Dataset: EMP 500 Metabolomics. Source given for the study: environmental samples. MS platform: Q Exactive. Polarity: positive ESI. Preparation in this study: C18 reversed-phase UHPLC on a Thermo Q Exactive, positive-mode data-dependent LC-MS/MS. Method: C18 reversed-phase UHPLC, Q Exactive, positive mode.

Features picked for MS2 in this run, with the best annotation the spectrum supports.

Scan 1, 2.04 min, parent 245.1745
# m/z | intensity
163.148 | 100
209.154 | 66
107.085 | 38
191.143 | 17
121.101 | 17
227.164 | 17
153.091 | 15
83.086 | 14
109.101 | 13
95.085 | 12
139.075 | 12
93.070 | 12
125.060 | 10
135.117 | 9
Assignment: Likely formula C13H24O4 ([M+H]+, ion C13H25O4+).

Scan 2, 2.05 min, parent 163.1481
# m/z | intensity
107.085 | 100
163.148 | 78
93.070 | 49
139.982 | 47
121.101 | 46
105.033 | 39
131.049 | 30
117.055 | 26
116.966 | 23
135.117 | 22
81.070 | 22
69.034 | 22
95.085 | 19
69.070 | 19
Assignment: Composition C12H19+; not identified further.

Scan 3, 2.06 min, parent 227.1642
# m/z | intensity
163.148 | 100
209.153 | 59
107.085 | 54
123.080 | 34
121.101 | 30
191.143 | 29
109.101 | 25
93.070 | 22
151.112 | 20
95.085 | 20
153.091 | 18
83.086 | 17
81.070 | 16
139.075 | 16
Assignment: Composition C13H23O3+; not identified further. Co-elutes with 1, which gives this ion as a fragment: possibly formed in the source.

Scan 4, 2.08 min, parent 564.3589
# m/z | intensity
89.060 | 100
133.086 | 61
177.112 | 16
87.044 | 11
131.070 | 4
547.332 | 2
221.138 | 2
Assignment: Putatively dodecaethylene glycol (C24H50O13, [M+NH4]+): OCCOCCOCCOCCOCCOCCOCCOCCOCCOCCOCCOCCO Isomers are not excluded.

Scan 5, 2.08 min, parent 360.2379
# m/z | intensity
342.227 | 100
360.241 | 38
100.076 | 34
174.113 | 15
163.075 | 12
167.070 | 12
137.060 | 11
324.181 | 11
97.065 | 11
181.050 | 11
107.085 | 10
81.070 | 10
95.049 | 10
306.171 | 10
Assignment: Likely formula C18H33NO6 ([M+H]+, ion C18H34NO6+).
Ranked candidates for C18H33NO6 [M+H]+: OCC1NC(C(O)CCCCC2CCCC3(CCCO3)O2)C(O)C1O: 0.38; OCC1NC(C(O)CCCC2CCCC3(CCCCO3)O2)C(O)C1O: 0.10; O=C(CCCCO)CCCCC(O)C1CCC2C(O)C(O)C(CO)N12: 0.04; other: 0.48

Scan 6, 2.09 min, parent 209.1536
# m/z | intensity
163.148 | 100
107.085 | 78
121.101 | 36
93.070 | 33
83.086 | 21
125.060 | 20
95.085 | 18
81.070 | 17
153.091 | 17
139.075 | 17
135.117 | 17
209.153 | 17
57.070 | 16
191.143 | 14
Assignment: Composition C13H21O2+; not identified further. May be an in-source fragment of 1.

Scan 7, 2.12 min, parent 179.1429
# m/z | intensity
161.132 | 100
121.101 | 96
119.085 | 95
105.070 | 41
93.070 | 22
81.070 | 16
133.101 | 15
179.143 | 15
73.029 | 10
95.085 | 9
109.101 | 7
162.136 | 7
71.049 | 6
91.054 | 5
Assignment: Composition C12H19O+; not identified further.

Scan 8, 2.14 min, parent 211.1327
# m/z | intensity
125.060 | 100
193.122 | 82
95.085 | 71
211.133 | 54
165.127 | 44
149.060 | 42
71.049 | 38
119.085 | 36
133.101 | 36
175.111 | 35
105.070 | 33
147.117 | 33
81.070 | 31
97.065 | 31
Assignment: Composition C12H19O3+; not identified further.

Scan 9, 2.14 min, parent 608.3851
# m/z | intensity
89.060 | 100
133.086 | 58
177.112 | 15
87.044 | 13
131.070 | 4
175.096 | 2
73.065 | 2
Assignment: Tentative: HO-PEG13-OH (C26H54O14, [M+NH4]+), OCCOCCOCCOCCOCCOCCOCCOCCOCCOCCOCCOCCOCCO, or a close isomer.

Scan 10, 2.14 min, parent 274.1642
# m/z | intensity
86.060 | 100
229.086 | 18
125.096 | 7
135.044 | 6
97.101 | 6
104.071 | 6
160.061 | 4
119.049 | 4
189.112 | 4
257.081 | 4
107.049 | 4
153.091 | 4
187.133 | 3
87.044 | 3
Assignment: Likely formula C13H23NO5 ([M+H]+, ion C13H24NO5+). Class: Carboxylic acids and derivatives.
Ranked candidates for C13H23NO5 [M+H]+: 9-(3-carboxypropylamino)-9-oxononanoic acid, O=C(O)CCCCCCCC(=O)NCCCC(=O)O (in silico): 0.22; other: 0.78

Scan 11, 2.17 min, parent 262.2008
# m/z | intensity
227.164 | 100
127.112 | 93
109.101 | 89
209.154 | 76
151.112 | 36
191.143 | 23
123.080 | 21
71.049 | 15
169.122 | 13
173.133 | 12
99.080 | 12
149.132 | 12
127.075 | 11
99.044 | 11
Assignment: Likely formula C13H24O4 ([M+NH4]+, ion C13H28NO4+).
Ranked candidates for C13H24O4 [M+NH4]+: CC(=O)CCC(O)C1(C)CCC(C(C)(C)O)O1: 0.11; other: 0.89

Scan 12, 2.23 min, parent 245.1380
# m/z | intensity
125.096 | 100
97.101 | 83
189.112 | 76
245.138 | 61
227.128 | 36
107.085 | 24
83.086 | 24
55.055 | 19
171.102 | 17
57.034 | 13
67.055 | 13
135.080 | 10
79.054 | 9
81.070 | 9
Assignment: Composition C12H21O5+; not identified further.
